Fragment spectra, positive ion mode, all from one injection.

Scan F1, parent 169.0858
• 79.055, 86 C6H7+ loss of C3H6O3
• 81.070, 394 C6H9+ loss of C3H4O3
• 95.050, 24 C6H7O+ loss of C3H6O2
• 95.086, 41
• 99.081, 19
• 105.070, 12 C8H9+ loss of CH2O2 + H2O
• 107.086, 12 C8H11+ loss of CH2O3
• 109.065, 999 C7H9O+ loss of C2H4O2
• 109.101, 17
• 111.044, 138 C6H7O2+ loss of C3H6O
• 111.081, 11 C7H11O+ loss of C2H2O2
• 123.045, 11 C7H7O2+ loss of C2H6O
• 123.081, 441
• 123.117, 16
• 127.075, 61 C7H11O2+ loss of C2H2O
• 141.091, 39
• 151.075, 51 C9H11O2+ loss of H2O
• 151.112, 11
• 154.074, 43
• 169.085, 92 C9H13O3+ precursor
What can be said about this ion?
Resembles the [M+H-H2O]+ spectrum of 3-hydroxy-4,6-nonadienoic acid (CCC=CC=CC(O)CC(=O)O, m/z 153.0910); the precursor differs by +O. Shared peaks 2, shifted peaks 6. Ion formula C9H13O3+. The scaffold is a hypothesis. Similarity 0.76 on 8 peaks. Retention time: 2.9 min.

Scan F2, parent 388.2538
• 84.081, 26
• 86.097, 43
• 87.045, 50 C4H7O2+
• 89.060, 999 C4H9O2+
• 104.107, 52
• 107.070, 16
• 129.102, 21
• 131.071, 17
• 132.102, 15
• 133.086, 690
• 177.112, 178 C8H17O4+
• 221.138, 20
• 239.149, 105 C10H23O6+
• 254.067, 59
• 261.112, 15
• 283.175, 31
• 289.112, 21
• 307.087, 16
• 307.123, 22
• 317.108, 19
• 327.208, 29
• 335.081, 15
• 335.120, 39
• 353.092, 20
• 353.130, 37
• 371.136, 20
• 371.185, 17
• 371.237, 204
Annotation?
Octaethylene glycol, OCCOCCOCCOCCOCCOCCOCCOCCO or a close isomer (C16H34O9, [M+NH4]+). Likely class: Organooxygen compounds. (p = 0.92). Retention time: 2.9 min.
Ranked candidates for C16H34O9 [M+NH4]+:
Octaethylene glycol, OCCOCCOCCOCCOCCOCCOCCOCCO: 0.45
none of these: 0.55

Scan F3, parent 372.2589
• 84.045, 31
• 84.081, 80
• 86.097, 137
• 87.045, 91 C4H7O2+
• 89.060, 999 C4H9O2+
• 102.067, 54
• 103.039, 75 C4H7O3+
• 117.055, 47 C5H9O3+
• 120.081, 31
• 129.102, 75
• 133.086, 908
• 177.112, 234 C8H17O4+
• 195.123, 221 C8H19O5+
• 239.149, 57 C10H23O6+
• 252.172, 45
• 273.115, 37
• 283.175, 64 C12H27O7+ loss of C4H11NO
• 291.092, 47
• 291.126, 51
• 301.111, 37
• 309.101, 36
• 319.085, 44
• 319.121, 91
• 327.201, 697 C14H31O8+ loss of C2H7N
• 337.095, 78
• 337.133, 113
• 355.108, 40
• 355.140, 44
What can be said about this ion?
C16H38NO8+; most likely C16H34O8 as [M+NH4]+. No structure assigned. Likely class: Organooxygen compounds. (p = 0.94). Retention time: 2.9 min.
Ranked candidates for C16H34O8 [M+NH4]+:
CCOCCOCCOCCOCCOCCOCCOCCO: 0.20
none of these: 0.80

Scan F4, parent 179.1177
• 89.060, 25
• 91.055, 11
• 93.070, 23
• 105.070, 15
• 117.091, 16
• 119.086, 13
• 120.081, 88 C8H10N+ loss of C2H5NO
• 121.065, 11
• 133.101, 28
• 137.107, 999
• 161.107, 882 C10H13N2+ loss of H2O
• 179.118, 167 C10H15N2O+ precursor
Which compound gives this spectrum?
Ion formula C10H15N2O+; adduct and structure open. Likely class: Benzene and substituted derivatives. (p = 1.00). Retention time: 2.9 min.

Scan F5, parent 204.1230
• 79.055, 20
• 81.070, 147 C6H9+
• 84.045, 11
• 99.081, 21
• 101.060, 14
• 109.065, 999 C7H9O+ loss of C2H9NO3
• 111.044, 81 C6H7O2+ loss of C3H11NO2
• 123.081, 232
• 126.055, 15
• 127.076, 57 C7H11O2+ loss of C2H7NO2
• 138.055, 20
• 141.091, 116 C8H13O2+ loss of CH5NO2
• 151.076, 16
• 162.128, 21
• 169.086, 758 C9H13O3+ loss of H2O + NH3
• 187.097, 32
Identity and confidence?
Ion formula C9H18NO4+; adduct and structure open. Likely class: Lactones. (p = 1.00). Retention time: 3.0 min.

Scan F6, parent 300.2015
• 87.045, 20
• 89.060, 999 C4H9O2+ from *CCOCCO
• 107.071, 12
• 133.086, 626
• 151.096, 14
• 177.112, 172
• 195.123, 39
• 221.138, 11
• 239.149, 40
• 283.175, 497 C12H27O7+ loss of NH3
What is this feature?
Best structure, with high confidence: Hexaethylene glycol, OCCOCCOCCOCCOCCOCCO (C12H26O7, [M+NH4]+). Likely class: Organooxygen compounds. (p = 0.95). Retention time: 3.0 min.
Ranked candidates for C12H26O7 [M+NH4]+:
Hexaethylene glycol, OCCOCCOCCOCCOCCOCCO: 0.95
none of these: 0.05

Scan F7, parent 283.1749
• 84.081, 19
• 86.097, 19
• 87.045, 23 C4H7O2+
• 89.060, 999 C4H9O2+
• 97.065, 16
• 107.071, 18
• 109.065, 18
• 113.060, 17
• 120.081, 19
• 123.081, 19
• 131.086, 15
• 133.086, 487
• 137.060, 16
• 139.076, 15
• 151.097, 15 C6H15O4+
• 169.047, 43
• 177.090, 17
• 177.112, 77 C8H17O4+
• 195.125, 15
• 219.100, 18
• 225.074, 34
• 239.149, 22 C10H23O6+ loss of C2H4O
• 248.129, 15
• 265.063, 17
• 265.119, 22
• 265.155, 40
• 266.103, 19
• 283.172, 145
Annotation?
Formula C12H26O7, ion [M+H]+. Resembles Hexaethylene glycol (OCCOCCOCCOCCOCCOCCO) but not peak for peak; possibly an isomer. Class: Organic oxygen compounds > Organooxygen compounds. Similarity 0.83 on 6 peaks. May be an in-source fragment of F6. Retention time: 3.0 min.

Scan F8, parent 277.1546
• 84.081, 30 C5H10N+
• 86.097, 36 C5H12N+
• 87.044, 20
• 93.070, 20
• 95.050, 20
• 95.086, 26 C7H11+
• 97.065, 77 C6H9O+
• 101.060, 21
• 109.065, 27 C7H9O+
• 111.081, 23 C7H11O+
• 115.076, 144 C6H11O2+
• 120.081, 20
• 121.101, 23
• 123.081, 38
• 127.076, 19
• 132.044, 61 C8H6NO+
• 156.074, 21
• 158.060, 106 C10H8NO+
• 184.105, 42
• 189.104, 19
• 218.081, 195 C12H12NO3+ loss of C3H9N
• 231.116, 45
• 231.150, 175 C14H19N2O+ loss of CH2O2
• 242.111, 19
• 245.130, 39 C14H17N2O2+ loss of CH4O
• 259.109, 81
• 259.144, 540 C15H19N2O2+ loss of H2O
• 277.154, 999 C15H21N2O3+ precursor
Which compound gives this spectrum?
Ion formula C15H21N2O3+; adduct and structure open. (p = 0.99). Retention time: 3.1 min.

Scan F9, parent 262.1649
• 81.071, 49 C6H9+
• 97.065, 26
• 99.044, 31
• 101.060, 519 C5H9O2+
• 107.086, 20
• 109.065, 390 C7H9O+
• 111.044, 62 C6H7O2+
• 113.060, 46 C6H9O2+
• 121.101, 120
• 123.081, 225
• 127.075, 20
• 135.081, 49
• 139.112, 33
• 141.091, 36
• 145.101, 21
• 149.096, 79
• 163.112, 62 C11H15O+ loss of CH9NO4
• 167.070, 19
• 167.107, 49 C10H15O2+ loss of C2H9NO3
• 169.086, 999 C9H13O3+ loss of C3H11NO2
• 173.096, 19
• 181.122, 20
• 188.071, 41
• 191.107, 93 C12H15O2+ loss of H9NO3
• 209.083, 19
• 209.117, 117 C12H17O3+ loss of 2 H2O + NH3
• 227.091, 27
• 227.128, 475 C12H19O4+ loss of H2O + NH3
Identity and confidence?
C12H24NO5+; most likely C12H20O5 as [M+NH4]+. No structure assigned. (p = 0.99). Retention time: 3.2 min.

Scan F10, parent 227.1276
• 81.070, 69 C6H9+
• 86.097, 45
• 93.070, 68 C7H9+
• 95.050, 68 C6H7O+
• 95.086, 44 C7H11+
• 97.065, 65 C6H9O+
• 105.070, 46 C8H9+
• 107.086, 117 C8H11+
• 109.065, 413 C7H9O+
• 111.044, 114 C6H7O2+
• 113.060, 130 C6H9O2+
• 119.086, 60 C9H11+
• 121.101, 428
• 123.081, 999
• 135.080, 203
• 139.112, 68 C9H15O+ loss of C3H4O3
• 145.101, 110 C11H13+ loss of CH6O4
• 149.096, 374
• 151.075, 58 C9H11O2+ loss of C3H8O2
• 163.075, 50 C10H11O2+ loss of C2H8O2
• 163.112, 208 C11H15O+ loss of CH2O2 + H2O
• 167.070, 53 C9H11O3+ loss of C3H8O
• 167.107, 60 C10H15O2+ loss of C2H4O2
• 169.086, 546 C9H13O3+ loss of C3H6O
• 173.096, 72 C12H13O+ loss of 3 H2O
• 191.107, 220 C12H15O2+ loss of 2 H2O
• 209.117, 76
• 227.125, 164
What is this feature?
Ion formula C12H19O4+; adduct and structure open. (p = 1.00). Retention time: 3.2 min.

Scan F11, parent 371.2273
• 86.097, 15
• 87.045, 45 C4H7O2+
• 89.060, 999 C4H9O2+ from *CCOCCO
• 107.071, 13
• 131.070, 10
• 133.086, 556
• 177.112, 107 C8H17O4+ from *CCOCCOCCOCCO
• 221.138, 13
• 283.175, 15
• 327.201, 15
• 371.226, 34 C16H35O9+ precursor
What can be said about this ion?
Best structure, with high confidence: Octaethylene glycol, OCCOCCOCCOCCOCCOCCOCCOCCO (C16H34O9, [M+H]+). Likely class: Organooxygen compounds. (p = 0.92). Retention time: 3.3 min.
Ranked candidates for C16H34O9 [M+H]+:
Octaethylene glycol, OCCOCCOCCOCCOCCOCCOCCOCCO: 0.92
none of these: 0.08

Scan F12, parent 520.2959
• 86.097, 23
• 87.045, 46 C4H7O2+
• 89.060, 999 C4H9O2+
• 131.071, 17
• 133.086, 760
• 177.112, 210 C8H17O4+
• 195.123, 11
• 221.138, 39
• 239.149, 21
• 283.175, 40
• 327.201, 117 C14H31O8+
• 371.228, 523 C16H35O9+
• 438.240, 12
Annotation?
C21H46NO13+; most likely C21H42O13 as [M+NH4]+. No structure assigned. Likely class: Organooxygen compounds. (p = 0.93). Retention time: 3.3 min.
Ranked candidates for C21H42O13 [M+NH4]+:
OCCOCCOCCOCCOCCOCCOCCOCCOC1OCC(O)C(O)C1O (in silico): 0.10
OCCOCCOCCOCCOCCOCCOCCOCCOC1OC(CO)C(O)C1O (in silico): 0.05
none of these: 0.85

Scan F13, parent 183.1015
• 79.055, 12
• 81.070, 23
• 91.055, 13
• 93.070, 31
• 95.050, 17
• 95.086, 335 C7H11+ loss of C3H4O3
• 97.065, 21
• 99.044, 11
• 105.070, 19
• 109.065, 62 C7H9O+ loss of C3H6O2
• 109.101, 50 C8H13+ loss of C2H2O3
• 113.964, 28
• 119.086, 115 C9H11+ loss of CH2O2 + H2O
• 121.101, 48
• 123.045, 13
• 123.081, 999
• 125.060, 41 C7H9O2+ loss of C3H6O
• 137.060, 15
• 137.096, 152
• 141.091, 19
• 147.080, 57 C10H11O+ loss of 2 H2O
• 165.055, 15
• 165.091, 105 C10H13O2+ loss of H2O
• 168.089, 12
• 183.101, 80 C10H15O3+ precursor
Annotation?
Ion formula C10H15O3+; adduct and structure open. (p = 1.00). Retention time: 3.5 min.

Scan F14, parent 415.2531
• 84.045, 12
• 84.081, 20
• 86.097, 53
• 87.045, 59 C4H7O2+
• 89.060, 999 C4H9O2+ from *CCOCCO
• 107.071, 12
• 129.102, 18
• 131.070, 18
• 133.086, 554
• 177.112, 101 C8H17O4+ from *CCOCCOCCOCCO
• 229.155, 16
• 317.154, 13
• 380.141, 11
• 415.255, 24 C18H39O10+ precursor
Identity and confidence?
Best structure, with high confidence: Nonaethylene glycol, OCCOCCOCCOCCOCCOCCOCCOCCOCCO (C18H38O10, [M+H]+). Likely class: Organooxygen compounds. (p = 0.92). Retention time: 3.5 min.
Ranked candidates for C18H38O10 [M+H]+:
Nonaethylene glycol, OCCOCCOCCOCCOCCOCCOCCOCCOCCO: 0.92
none of these: 0.08

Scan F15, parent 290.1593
• 81.071, 34
• 97.065, 33
• 99.045, 82 C5H7O2+
• 101.060, 187 C5H9O2+
• 109.065, 199 C7H9O+
• 111.044, 145 C6H7O2+
• 115.076, 88 C6H11O2+
• 121.101, 108
• 123.081, 95
• 123.117, 44 C9H15+
• 127.075, 325 C7H11O2+
• 129.055, 37
• 135.081, 31
• 139.112, 170 C9H15O+
• 149.096, 32
• 157.122, 57 C9H17O2+
• 167.107, 173 C10H15O2+
• 169.086, 999 C9H13O3+
• 185.117, 126 C10H17O3+
• 191.106, 45 C12H15O2+ loss of CH9NO4
• 195.102, 46 C11H15O3+ loss of C2H9NO3
• 209.117, 53 C12H17O3+ loss of CH7NO3
• 219.102, 44 C13H15O3+ loss of H9NO3
• 227.128, 247 C12H19O4+ loss of CH5NO2
• 237.112, 77 C13H17O4+ loss of 2 H2O + NH3
• 255.118, 93
• 258.127, 95
• 273.127, 110
Annotation?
C13H24NO6+; most likely C13H20O6 as [M+NH4]+. No structure assigned. (p = 0.91). Retention time: 3.6 min.
Ranked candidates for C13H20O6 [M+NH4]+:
6,8-dioxotridecanedioic acid, O=C(O)CCCCC(=O)CC(=O)CCCCC(=O)O: 0.05
CCC1CC(=O)OC(C)CC(=O)OC(C)CC(=O)O1: 0.03
CC(C)(CC(=O)CC(=O)CC(C)(C)C(=O)O)C(=O)O (in silico): 0.03
none of these: 0.89

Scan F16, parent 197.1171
• 79.055, 49 C6H7+
• 81.071, 59 C6H9+
• 91.055, 50 C7H7+
• 93.070, 91 C7H9+
• 95.050, 68 C6H7O+
• 95.086, 305 C7H11+
• 97.065, 205 C6H9O+
• 99.044, 87 C5H7O2+ loss of C6H10O
• 101.060, 66 C5H9O2+ loss of C6H8O
• 105.070, 58 C8H9+ loss of C3H8O3
• 107.086, 123 C8H11+ loss of C3H6O3
• 109.065, 112 C7H9O+ loss of C4H8O2
• 109.102, 376 C8H13+ loss of C3H4O3
• 111.081, 61 C7H11O+ loss of C4H6O2
• 119.086, 264 C9H11+ loss of C2H6O3
• 121.065, 70 C8H9O+ loss of C3H8O2
• 123.081, 165
• 133.101, 669
• 135.117, 49
• 137.060, 105 C8H9O2+ loss of C3H8O
• 137.096, 999
• 139.075, 749 C8H11O2+ loss of C3H6O
• 151.075, 95 C9H11O2+ loss of C2H6O
• 151.112, 100 C10H15O+ loss of CH2O2
• 155.107, 66 C9H15O2+ loss of C2H2O
• 161.096, 235 C11H13O+ loss of 2 H2O
• 179.106, 337 C11H15O2+ loss of H2O
• 197.115, 176
Which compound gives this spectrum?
Ion formula C11H17O3+; adduct and structure open. (p = 1.00). Retention time: 3.6 min.

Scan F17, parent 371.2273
• 87.045, 46 C4H7O2+
• 89.060, 999 C4H9O2+
• 131.070, 14
• 133.086, 565
• 177.112, 110 C8H17O4+
• 221.138, 11
• 283.175, 12
• 327.202, 12
• 371.231, 39 C16H35O9+ precursor
What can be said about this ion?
Ion formula C16H35O9+; adduct and structure open. Likely class: Organooxygen compounds. Possibly formed in the source. (p = 0.99). Retention time: 3.6 min.

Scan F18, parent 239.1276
• 85.029, 338 C4H5O2+
• 89.060, 79 C4H9O2+
• 93.070, 85 C7H9+
• 95.086, 97 C7H11+
• 99.045, 95 C5H7O2+
• 107.086, 155 C8H11+
• 109.065, 100 C7H9O+
• 109.101, 125 C8H13+
• 119.086, 103 C9H11+
• 123.081, 151
• 133.101, 117
• 135.080, 140
• 137.096, 231
• 139.075, 115 C8H11O2+
• 149.060, 78 C9H9O2+ loss of C4H10O2
• 151.112, 69 C10H15O+ loss of C3H4O3
• 153.091, 83 C9H13O2+ loss of C4H6O2
• 161.096, 190 C11H13O+ loss of C2H6O3
• 163.075, 148 C10H11O2+ loss of C3H8O2
• 169.122, 76 C10H17O2+ loss of C3H2O2
• 175.112, 107 C12H15O+ loss of CH2O2 + H2O
• 179.107, 339 C11H15O2+ loss of C2H4O2
• 181.086, 192 C10H13O3+ loss of C3H6O
• 195.101, 91 C11H15O3+ loss of C2H4O
• 197.117, 372 C11H17O3+ loss of C2H2O
• 203.106, 104 C13H15O2+ loss of 2 H2O
• 221.116, 230
• 239.127, 999 C13H19O4+ precursor
What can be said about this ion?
C13H19O4+; most likely C13H18O4 as [M+H]+. No structure assigned. (p = 0.91). Retention time: 3.7 min.

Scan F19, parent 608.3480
• 84.081, 12
• 86.097, 23
• 87.045, 85 C4H7O2+
• 89.060, 999 C4H9O2+
• 107.071, 11
• 117.091, 11
• 129.102, 10
• 131.070, 33
• 133.086, 706
• 175.097, 19
• 177.112, 181 C8H17O4+
• 221.138, 35
• 239.149, 12
• 283.175, 27
• 309.191, 12
• 327.201, 22
• 371.228, 24
• 415.254, 78 C18H39O10+
• 459.280, 244 C20H43O11+
• 608.345, 10 C25H54NO15+ precursor
Which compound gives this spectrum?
C25H54NO15+; most likely C25H50O15 as [M+NH4]+. No structure assigned. Likely class: Organooxygen compounds. (p = 0.93). Retention time: 3.8 min.
Ranked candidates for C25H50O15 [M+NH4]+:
OCCOCCOCCOCCOCCOCCOCCOCCOCCOCCOC1OCC(O)C(O)C1O (in silico): 0.13
OCCOCCOCCOCCOCCOCCOCCOCCOCCOCCOC1OC(CO)C(O)C1O (in silico): 0.06
O=C(O)OCCOCCOCCOCCOCCOCCOCCOCCOCCOCCOCCOCCO: 0.04
none of these: 0.77

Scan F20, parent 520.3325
• 84.045, 13
• 84.081, 18
• 86.097, 36
• 87.045, 107 C4H7O2+
• 89.060, 999 C4H9O2+ from *CCOCCO
• 104.107, 14
• 107.071, 10
• 120.081, 22
• 129.103, 13
• 131.070, 30 C6H11O3+
• 133.050, 10
• 133.086, 686
• 136.076, 13
• 175.097, 15 C8H15O4+
• 177.112, 170 C8H17O4+ from *CCOCCOCCOCCO
• 187.108, 15
• 203.103, 14
• 221.138, 29
• 239.149, 11
• 283.176, 25
• 327.200, 13
• 371.228, 74
• 459.279, 13
• 503.306, 71 C22H47O12+ loss of NH3
What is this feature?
Neutral formula C22H46O12 ([M+NH4]+); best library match undecaethylene glycol, SMILES OCCOCCOCCOCCOCCOCCOCCOCCOCCOCCOCCO. Class: Organooxygen compounds. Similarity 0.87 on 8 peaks. Retention time: 3.8 min.

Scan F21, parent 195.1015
• 79.055, 126 C6H7+
• 89.060, 128
• 91.055, 175 C7H7+
• 93.070, 460 C7H9+
• 95.050, 158 C6H7O+
• 95.086, 89 C7H11+
• 97.065, 102 C6H9O+ loss of C5H6O2
• 99.045, 247 C5H7O2+ loss of C6H8O
• 105.070, 141 C8H9+ loss of C3H6O3
• 107.086, 886 C8H11+ loss of C3H4O3
• 109.065, 931 C7H9O+ loss of C4H6O2
• 109.102, 120 C8H13+ loss of C3H2O3
• 111.081, 203 C7H11O+ loss of C4H4O2
• 119.086, 159 C9H11+ loss of C2H4O3
• 121.065, 194 C8H9O+ loss of C3H6O2
• 121.101, 356
• 125.096, 128 C8H13O+ loss of C3H2O2
• 131.086, 228 C10H11+ loss of CH2O2 + H2O
• 135.081, 772
• 135.117, 168
• 137.060, 429 C8H9O2+ loss of C3H6O
• 137.096, 181
• 149.096, 988
• 153.091, 999 C9H13O2+ loss of C2H2O
• 159.117, 150
• 177.090, 495 C11H13O2+ loss of H2O
• 177.126, 123
• 195.101, 615 C11H15O3+ precursor
Identity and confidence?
Ion formula C11H15O3+; adduct and structure open. (p = 1.00). Retention time: 3.8 min.

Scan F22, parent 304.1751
• 81.071, 83 C6H9+
• 101.060, 436 C5H9O2+
• 103.039, 400 C4H7O3+
• 109.065, 407 C7H9O+
• 111.044, 304 C6H7O2+
• 119.086, 71 C9H11+
• 121.101, 302
• 123.081, 230
• 123.117, 117 C9H15+
• 125.060, 168 C7H9O2+
• 127.076, 924 C7H11O2+
• 139.112, 478 C9H15O+
• 157.122, 152 C9H17O2+
• 163.112, 92 C11H15O+
• 165.091, 364 C10H13O2+
• 167.107, 370 C10H15O2+
• 169.086, 999 C9H13O3+
• 183.102, 179 C10H15O3+
• 185.117, 529 C10H17O3+
• 187.112, 150 C13H15O+
• 188.070, 102 C11H10NO2+
• 205.122, 167 C13H17O2+ loss of CH9NO4
• 209.117, 82 C12H17O3+ loss of C2H9NO3
• 223.133, 137 C13H19O3+ loss of CH7NO3
• 233.117, 149 C14H17O3+ loss of H9NO3
• 251.128, 370 C14H19O4+ loss of 2 H2O + NH3
• 269.138, 371 C14H21O5+ loss of H2O + NH3
• 287.149, 359 C14H23O6+ loss of NH3
Best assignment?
C14H26NO6+; most likely C14H22O6 as [M+NH4]+. No structure assigned. (p = 0.99). Retention time: 3.9 min.

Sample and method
Source given for the study: environmental samples
Instrument: Q Exactive
Extract: PPL solid-phase extraction
Material: seawater dissolved organic matter
Dataset: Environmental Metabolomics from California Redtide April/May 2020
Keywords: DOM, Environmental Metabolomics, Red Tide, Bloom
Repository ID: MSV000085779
